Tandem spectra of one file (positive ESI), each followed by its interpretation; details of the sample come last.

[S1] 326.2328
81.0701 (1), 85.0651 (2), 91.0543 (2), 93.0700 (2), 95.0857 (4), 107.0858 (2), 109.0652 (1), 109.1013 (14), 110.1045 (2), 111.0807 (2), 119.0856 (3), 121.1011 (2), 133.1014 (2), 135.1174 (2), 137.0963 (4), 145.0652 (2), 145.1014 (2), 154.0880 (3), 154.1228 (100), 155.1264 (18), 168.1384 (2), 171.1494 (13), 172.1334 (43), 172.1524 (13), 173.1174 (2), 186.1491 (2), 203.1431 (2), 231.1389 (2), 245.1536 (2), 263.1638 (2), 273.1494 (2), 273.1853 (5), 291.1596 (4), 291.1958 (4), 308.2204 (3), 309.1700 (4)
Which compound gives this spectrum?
Likely formula C18H31NO4 ([M+H]+, ion C18H32NO4+). (p = 0.93). Retention 468 s.
Assigned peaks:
  109.1013 C8H13+
  137.0963 C9H13O+
  154.1228 C9H16NO+
  172.1334 C9H18NO2+
  273.1853 C18H25O2+ (2 H2O + NH3 lost)
  291.1958 C18H27O3+ (H2O + NH3 lost)

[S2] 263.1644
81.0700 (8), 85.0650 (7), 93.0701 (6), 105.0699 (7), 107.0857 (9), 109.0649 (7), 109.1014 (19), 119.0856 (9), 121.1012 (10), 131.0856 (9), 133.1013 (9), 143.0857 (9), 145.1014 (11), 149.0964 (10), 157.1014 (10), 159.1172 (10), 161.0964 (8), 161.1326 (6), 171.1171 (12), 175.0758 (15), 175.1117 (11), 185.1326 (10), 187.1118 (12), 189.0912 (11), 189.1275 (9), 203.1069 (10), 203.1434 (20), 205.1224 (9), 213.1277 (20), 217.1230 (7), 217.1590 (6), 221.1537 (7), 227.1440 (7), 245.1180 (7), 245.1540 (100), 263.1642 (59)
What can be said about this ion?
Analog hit: parthenolide | C=C1C(=O)OC2C1CCC(C)=CCCC1(C)OC21 | [M+H]+ | delta +14.0157 | +CH2. 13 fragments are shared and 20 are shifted. That gives C16H22O3 ([M+H]+). Reads as one more CH2 (methylated form or homolog). The scaffold is a hypothesis. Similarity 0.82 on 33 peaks. Retention 468 s.
Assigned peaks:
  81.0700 C6H9+
  93.0701 C7H9+
  105.0699 C8H9+
  107.0857 C8H11+
  109.0649 C7H9O+
  109.1014 C8H13+
  119.0856 C9H11+
  121.1012 C9H13+
  131.0856 C10H11+
  133.1013 C10H13+
  143.0857 C11H11+
  145.1014 C11H13+
  157.1014 C12H13+
  159.1172 C12H15+
  161.0964 C11H13O+
  161.1326 C12H17+
  171.1171 C13H15+ (C3H8O3 lost)
  175.0758 C11H11O2+ (C5H12O lost)
  175.1117 C12H15O+ (C4H8O2 lost)
  185.1326 C14H17+ (C2H6O3 lost)
  187.1118 C13H15O+ (C3H8O2 lost)
  189.0912 C12H13O2+ (C4H10O lost)
  189.1275 C13H17O+ (C3H6O2 lost)
  203.1069 C13H15O2+ (C3H8O lost)
  203.1434 C14H19O+ (C2H4O2 lost)
  205.1224 C13H17O2+ (C3H6O lost)
  213.1277 C15H17O+ (CH6O2 lost)
  217.1230 C14H17O2+ (C2H6O lost)
  217.1590 C15H21O+ (CH2O2 lost)
  227.1440 C16H19O+ (2 H2O lost)
  245.1540 C16H21O2+ (H2O lost)
  263.1642 C16H23O3+ precursor

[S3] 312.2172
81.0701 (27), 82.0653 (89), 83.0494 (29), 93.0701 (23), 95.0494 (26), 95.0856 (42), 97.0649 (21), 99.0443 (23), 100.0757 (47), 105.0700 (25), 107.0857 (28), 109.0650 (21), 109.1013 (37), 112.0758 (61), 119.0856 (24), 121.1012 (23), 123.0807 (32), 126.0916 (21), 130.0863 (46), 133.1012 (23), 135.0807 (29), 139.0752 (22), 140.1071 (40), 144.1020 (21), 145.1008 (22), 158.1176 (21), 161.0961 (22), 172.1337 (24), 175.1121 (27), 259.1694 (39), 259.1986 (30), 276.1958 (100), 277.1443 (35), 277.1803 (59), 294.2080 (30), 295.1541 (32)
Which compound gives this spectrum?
Best ion formula, uncertain: C17H30NO4+. (p = 0.84). Retention 469 s.
Assigned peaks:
  81.0701 C6H9+
  82.0653 C5H8N+
  83.0494 C5H7O+
  93.0701 C7H9+
  95.0494 C6H7O+
  95.0856 C7H11+
  97.0649 C6H9O+
  99.0443 C5H7O2+
  100.0757 C5H10NO+
  105.0700 C8H9+
  107.0857 C8H11+
  109.0650 C7H9O+
  109.1013 C8H13+
  112.0758 C6H10NO+
  119.0856 C9H11+
  121.1012 C9H13+
  123.0807 C8H11O+
  126.0916 C7H12NO+
  130.0863 C6H12NO2+
  133.1012 C10H13+
  135.0807 C9H11O+
  139.0752 C8H11O2+
  140.1071 C8H14NO+
  144.1020 C7H14NO2+
  145.1008 C11H13+
  158.1176 C8H16NO2+
  161.0961 C11H13O+
  172.1337 C9H18NO2+
  259.1694 C17H23O2+ (2 H2O + NH3 lost)
  276.1958 C17H26NO2+ (2 H2O lost)
  277.1803 C17H25O3+ (H2O + NH3 lost)

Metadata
Source given for the study: environmental samples
Acquired on: Q Exactive
Study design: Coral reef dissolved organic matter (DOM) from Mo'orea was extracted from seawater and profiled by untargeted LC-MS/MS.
Material: seawater DOM (PPL extract)
Method: Q Exactive LC-MS/MS, PPL extract
Setting: coral reef, Mo'orea
Data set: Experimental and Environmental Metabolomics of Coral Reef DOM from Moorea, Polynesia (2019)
